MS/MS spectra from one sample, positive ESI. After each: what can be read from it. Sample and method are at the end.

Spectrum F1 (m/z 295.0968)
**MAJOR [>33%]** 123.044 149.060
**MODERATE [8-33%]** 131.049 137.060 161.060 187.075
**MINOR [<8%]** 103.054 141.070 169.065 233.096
Ion formula C18H15O4+; adduct and structure open. Observed at 6.4 min.
Peak formulas, by exact mass: 103.054: C8H7+ loss of C10H8O4 | 123.044: C7H7O2+ loss of C11H8O2 | 131.049: C9H7O+ loss of C9H8O3 | 137.060: C8H9O2+ loss of C10H6O2 | 141.070: C11H9+ loss of C7H6O4 | 149.060: C9H9O2+ loss of C9H6O2 | 161.060: C10H9O2+ loss of C8H6O2 | 169.065: C12H9O+ loss of C6H6O3 | 187.075: C12H11O2+ loss of C6H4O2 | 233.096: C17H13O+ loss of CH2O3

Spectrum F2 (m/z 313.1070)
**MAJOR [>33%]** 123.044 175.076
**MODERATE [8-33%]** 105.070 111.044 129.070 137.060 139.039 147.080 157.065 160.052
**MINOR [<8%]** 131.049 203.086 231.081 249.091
Ion C18H17O5+, likely [M+H]+ of C18H16O5; structure open. Observed at 6.3 min.
Peak formulas, by exact mass: 105.070: C8H9+ | 111.044: C6H7O2+ | 123.044: C7H7O2+ loss of C11H10O3 | 129.070: C10H9+ loss of C8H8O5 | 131.049: C9H7O+ loss of C9H10O4 | 137.060: C8H9O2+ loss of C10H8O3 | 139.039: C7H7O3+ loss of C11H10O2 | 147.080: C10H11O+ loss of C8H6O4 | 157.065: C11H9O+ loss of C7H8O4 | 160.052: C10H8O2+• | 175.076: C11H11O2+ loss of C7H6O3 | 203.086: C16H11+ loss of C2H6O5 | 249.091: C17H13O2+ loss of CH2O2 + H2O

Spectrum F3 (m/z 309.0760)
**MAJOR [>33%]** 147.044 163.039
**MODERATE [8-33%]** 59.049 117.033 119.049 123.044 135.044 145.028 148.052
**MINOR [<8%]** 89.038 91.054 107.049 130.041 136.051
Ion formula C18H13O5+; adduct and structure open. Observed at 6.1 min.
Peak formulas, by exact mass: 89.038: C7H5+ | 91.054: C7H7+ | 107.049: C7H7O+ | 117.033: C8H5O+ loss of C10H8O4 | 119.049: C8H7O+ loss of C10H6O4 | 123.044: C7H7O2+ loss of C11H6O3 | 135.044: C8H7O2+ loss of C10H6O3 | 145.028: C9H5O2+ loss of C9H8O3 | 147.044: C9H7O2+ loss of C9H6O3 | 148.052: C9H8O2+• | 163.039: C9H7O3+ loss of C9H6O2

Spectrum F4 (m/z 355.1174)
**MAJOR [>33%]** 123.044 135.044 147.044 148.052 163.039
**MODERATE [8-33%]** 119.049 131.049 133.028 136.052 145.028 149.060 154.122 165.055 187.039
Ion C20H19O6+, likely [M+H]+ of C20H18O6; structure open. Observed at 6.2 min.
Peak formulas, by exact mass: 119.049: C8H7O+ | 123.044: C7H7O2+ | 131.049: C9H7O+ | 133.028: C8H5O2+ | 135.044: C8H7O2+ | 136.052: C8H8O2+• | 145.028: C9H5O2+ | 147.044: C9H7O2+ | 148.052: C9H8O2+• | 149.060: C9H9O2+ | 163.039: C9H7O3+ loss of C11H12O3 | 165.055: C9H9O3+ loss of C11H10O3 | 187.039: C11H7O3+ loss of C9H12O3

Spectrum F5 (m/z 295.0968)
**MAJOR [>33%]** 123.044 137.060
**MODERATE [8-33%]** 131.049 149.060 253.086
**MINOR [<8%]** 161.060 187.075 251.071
Ion formula C18H15O4+; adduct and structure open. Observed at 6.3 min.
Peak formulas, by exact mass: 123.044: C7H7O2+ loss of C11H8O2 | 131.049: C9H7O+ loss of C9H8O3 | 137.060: C8H9O2+ loss of C10H6O2 | 149.060: C9H9O2+ loss of C9H6O2 | 161.060: C10H9O2+ loss of C8H6O2 | 187.075: C12H11O2+ loss of C6H4O2

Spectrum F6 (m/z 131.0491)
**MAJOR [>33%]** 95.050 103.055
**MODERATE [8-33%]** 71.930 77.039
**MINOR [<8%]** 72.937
Ion formula C9H7O+; adduct and structure open. Observed at 6.3 min.
Peak formulas, by exact mass: 77.039: C6H5+ loss of C3H2O | 103.055: C8H7+ loss of CO

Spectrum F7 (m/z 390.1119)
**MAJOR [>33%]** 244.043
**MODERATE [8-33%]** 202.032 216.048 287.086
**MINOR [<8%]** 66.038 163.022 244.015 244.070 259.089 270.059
Unassigned. Observed at 6.4 min.

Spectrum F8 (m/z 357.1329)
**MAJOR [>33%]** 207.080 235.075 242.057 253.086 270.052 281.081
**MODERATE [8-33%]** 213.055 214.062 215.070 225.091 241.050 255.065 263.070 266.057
Ion formula C20H21O6+; adduct and structure open. Observed at 6.2 min.
Peak formulas, by exact mass: 207.080: C15H11O+ loss of C5H10O5 | 213.055: C13H9O3+ loss of C7H12O3 | 214.062: C13H10O3+• | 215.070: C13H11O3+ loss of C7H10O3 | 225.091: C15H13O2+ loss of C5H8O4 | 235.075: C16H11O2+ loss of C4H10O4 | 241.050: C14H9O4+ loss of C6H12O2 | 242.057: C14H10O4+• | 253.086: C16H13O3+ loss of C4H8O3 | 255.065: C15H11O4+ loss of C5H10O2 | 263.070: C17H11O3+ loss of C3H10O3 | 266.057: C16H10O4+• | 270.052: C15H10O5+• | 281.081: C17H13O4+ loss of C3H8O2

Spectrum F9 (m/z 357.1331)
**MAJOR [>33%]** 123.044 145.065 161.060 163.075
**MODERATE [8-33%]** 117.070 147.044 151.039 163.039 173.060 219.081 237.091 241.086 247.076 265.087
Ion formula C20H21O6+; adduct and structure open. Observed at 6.4 min.
Peak formulas, by exact mass: 117.070: C9H9+ | 123.044: C7H7O2+ | 145.065: C10H9O+ | 147.044: C9H7O2+ | 151.039: C8H7O3+ | 161.060: C10H9O2+ loss of C10H12O4 | 163.039: C9H7O3+ loss of C11H14O3 | 163.075: C10H11O2+ loss of C10H10O4 | 173.060: C11H9O2+ loss of C9H12O4 | 219.081: C16H11O+ loss of C4H10O5 | 237.091: C16H13O2+ loss of C4H8O4 | 241.086: C15H13O3+ loss of C5H8O3 | 247.076: C17H11O2+ loss of C3H10O4

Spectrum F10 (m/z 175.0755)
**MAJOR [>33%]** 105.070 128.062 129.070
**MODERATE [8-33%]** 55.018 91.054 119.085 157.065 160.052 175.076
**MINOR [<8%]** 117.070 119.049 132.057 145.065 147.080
Ion formula C11H11O2+; adduct and structure open. Observed at 6.3 min.
Peak formulas, by exact mass: 55.018: C3H3O+ loss of C8H8O | 91.054: C7H7+ loss of C4H4O2 | 105.070: C8H9+ loss of C3H2O2 | 117.070: C9H9+ loss of C2H2O2 | 119.049: C8H7O+ loss of C3H4O | 119.085: C9H11+ loss of C2O2 | 128.062: C10H8+• | 129.070: C10H9+ loss of CH2O2 | 145.065: C10H9O+ loss of CH2O | 147.080: C10H11O+ loss of CO | 157.065: C11H9O+ loss of H2O | 160.052: C10H8O2+• | 175.076: precursor

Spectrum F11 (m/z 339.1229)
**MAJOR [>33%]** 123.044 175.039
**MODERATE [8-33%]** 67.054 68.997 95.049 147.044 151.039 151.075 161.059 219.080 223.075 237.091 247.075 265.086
Ion formula C20H19O5+; adduct and structure open. Observed at 6.4 min.
Peak formulas, by exact mass: 67.054: C5H7+ | 68.997: C3HO2+ | 95.049: C6H7O+ | 123.044: C7H7O2+ | 147.044: C9H7O2+ loss of C11H12O3 | 151.039: C8H7O3+ loss of C12H12O2 | 151.075: C9H11O2+ loss of C11H8O3 | 161.059: C10H9O2+ loss of C10H10O3 | 175.039: C10H7O3+ loss of C10H12O2 | 219.080: C16H11O+ loss of C4H8O4 | 223.075: C15H11O2+ loss of C5H8O3 | 237.091: C16H13O2+ loss of C4H6O3 | 247.075: C17H11O2+ loss of C3H8O3 | 265.086: C17H13O3+ loss of C3H6O2

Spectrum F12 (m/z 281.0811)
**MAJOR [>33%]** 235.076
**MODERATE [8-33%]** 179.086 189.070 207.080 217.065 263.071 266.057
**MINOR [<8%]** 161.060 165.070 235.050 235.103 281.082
Ion C17H13O4+, likely [M+H]+ of C17H12O4; structure open. Observed at 6.2 min.
Peak formulas, by exact mass: 161.060: C10H9O2+ loss of C7H4O2 | 165.070: C13H9+ loss of C4H4O4 | 179.086: C14H11+ loss of C3H2O4 | 189.070: C15H9+ loss of C2H4O4 | 207.080: C15H11O+ loss of C2H2O3 | 217.065: C16H9O+ loss of CH2O2 + H2O | 235.076: C16H11O2+ loss of CH2O2 | 263.071: C17H11O3+ loss of H2O | 266.057: C16H10O4+• | 281.082: precursor

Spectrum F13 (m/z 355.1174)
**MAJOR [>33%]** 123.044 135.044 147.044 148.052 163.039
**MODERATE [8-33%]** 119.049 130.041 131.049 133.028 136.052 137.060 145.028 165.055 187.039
Ion C20H19O6+, likely [M+H]+ of C20H18O6; structure open. Observed at 6.1 min.
Peak formulas, by exact mass: 119.049: C8H7O+ | 123.044: C7H7O2+ | 131.049: C9H7O+ | 133.028: C8H5O2+ | 135.044: C8H7O2+ | 136.052: C8H8O2+• | 137.060: C8H9O2+ | 145.028: C9H5O2+ | 147.044: C9H7O2+ | 148.052: C9H8O2+• | 163.039: C9H7O3+ loss of C11H12O3 | 165.055: C9H9O3+ loss of C11H10O3 | 187.039: C11H7O3+ loss of C9H12O3

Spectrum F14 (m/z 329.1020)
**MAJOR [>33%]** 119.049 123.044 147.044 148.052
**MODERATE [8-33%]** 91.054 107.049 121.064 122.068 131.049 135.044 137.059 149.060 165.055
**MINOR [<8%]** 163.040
Ion formula C18H17O6+; adduct and structure open. Observed at 6.2 min.
Peak formulas, by exact mass: 91.054: C7H7+ | 107.049: C7H7O+ | 119.049: C8H7O+ | 121.064: C8H9O+ | 123.044: C7H7O2+ | 131.049: C9H7O+ loss of C9H10O5 | 135.044: C8H7O2+ loss of C10H10O4 | 137.059: C8H9O2+ loss of C10H8O4 | 147.044: C9H7O2+ loss of C9H10O4 | 148.052: C9H8O2+• | 149.060: C9H9O2+ loss of C9H8O4 | 163.040: C9H7O3+ loss of C9H10O3 | 165.055: C9H9O3+ loss of C9H8O3

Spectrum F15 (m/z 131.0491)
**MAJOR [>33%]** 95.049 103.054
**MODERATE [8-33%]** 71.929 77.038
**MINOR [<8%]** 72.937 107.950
Ion formula C9H7O+; adduct and structure open. Observed at 6.2 min.
Peak formulas, by exact mass: 77.038: C6H5+ loss of C3H2O | 103.054: C8H7+ loss of CO

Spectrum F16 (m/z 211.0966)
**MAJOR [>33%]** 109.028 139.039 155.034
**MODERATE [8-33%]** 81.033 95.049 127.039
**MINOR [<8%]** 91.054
Ion C11H15O4+, likely [M+H]+ of C11H14O4; structure open. Observed at 6.3 min.
Peak formulas, by exact mass: 81.033: C5H5O+ loss of C6H10O3 | 91.054: C7H7+ loss of C4H8O4 | 95.049: C6H7O+ loss of C5H8O3 | 109.028: C6H5O2+ loss of C5H10O2 | 127.039: C6H7O3+ loss of C5H8O | 139.039: C7H7O3+ loss of C4H8O | 155.034: C7H7O4+ loss of C4H8

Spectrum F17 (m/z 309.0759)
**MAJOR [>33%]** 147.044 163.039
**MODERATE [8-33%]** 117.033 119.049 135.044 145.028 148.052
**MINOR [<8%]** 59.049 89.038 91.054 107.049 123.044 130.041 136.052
Ion formula C18H13O5+; adduct and structure open. Observed at 6.1 min.
Peak formulas, by exact mass: 89.038: C7H5+ | 91.054: C7H7+ | 107.049: C7H7O+ | 117.033: C8H5O+ loss of C10H8O4 | 119.049: C8H7O+ loss of C10H6O4 | 123.044: C7H7O2+ loss of C11H6O3 | 135.044: C8H7O2+ loss of C10H6O3 | 145.028: C9H5O2+ loss of C9H8O3 | 147.044: C9H7O2+ loss of C9H6O3 | 148.052: C9H8O2+• | 163.039: C9H7O3+ loss of C9H6O2

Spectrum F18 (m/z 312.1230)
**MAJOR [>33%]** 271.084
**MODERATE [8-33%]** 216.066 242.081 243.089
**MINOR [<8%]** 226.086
Ion formula C18H18NO4+; adduct and structure open. Observed at 6.1 min.
Peak formulas, by exact mass: 216.066: C12H10NO3+ loss of C6H8O | 226.086: C14H12NO2+ loss of C4H6O2 | 242.081: C14H12NO3+ loss of C4H6O | 243.089: C14H13NO3+• | 271.084: C15H13NO4+•

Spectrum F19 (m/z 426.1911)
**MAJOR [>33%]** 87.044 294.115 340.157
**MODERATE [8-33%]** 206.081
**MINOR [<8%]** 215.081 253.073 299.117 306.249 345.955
No confident match or formula. Observed at 6.2 min.

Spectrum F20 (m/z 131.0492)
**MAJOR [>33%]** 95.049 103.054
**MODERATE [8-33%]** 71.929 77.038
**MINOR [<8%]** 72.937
Ion formula C9H7O+; adduct and structure open. Observed at 6.4 min.
Peak formulas, by exact mass: 77.038: C6H5+ loss of C3H2O | 103.054: C8H7+ loss of CO

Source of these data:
Source: Piper
Acquired on: Orbitrap ID-X
Preparation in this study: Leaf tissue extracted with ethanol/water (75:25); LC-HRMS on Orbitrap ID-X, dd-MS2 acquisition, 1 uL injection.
Extract: ethanol/water 75:25
Material: leaf
Method: LC-HRMS Orbitrap ID-X, dd-MS2, 1 uL injection
Data set: Piper Plants LC-HRMS Screening
Keywords: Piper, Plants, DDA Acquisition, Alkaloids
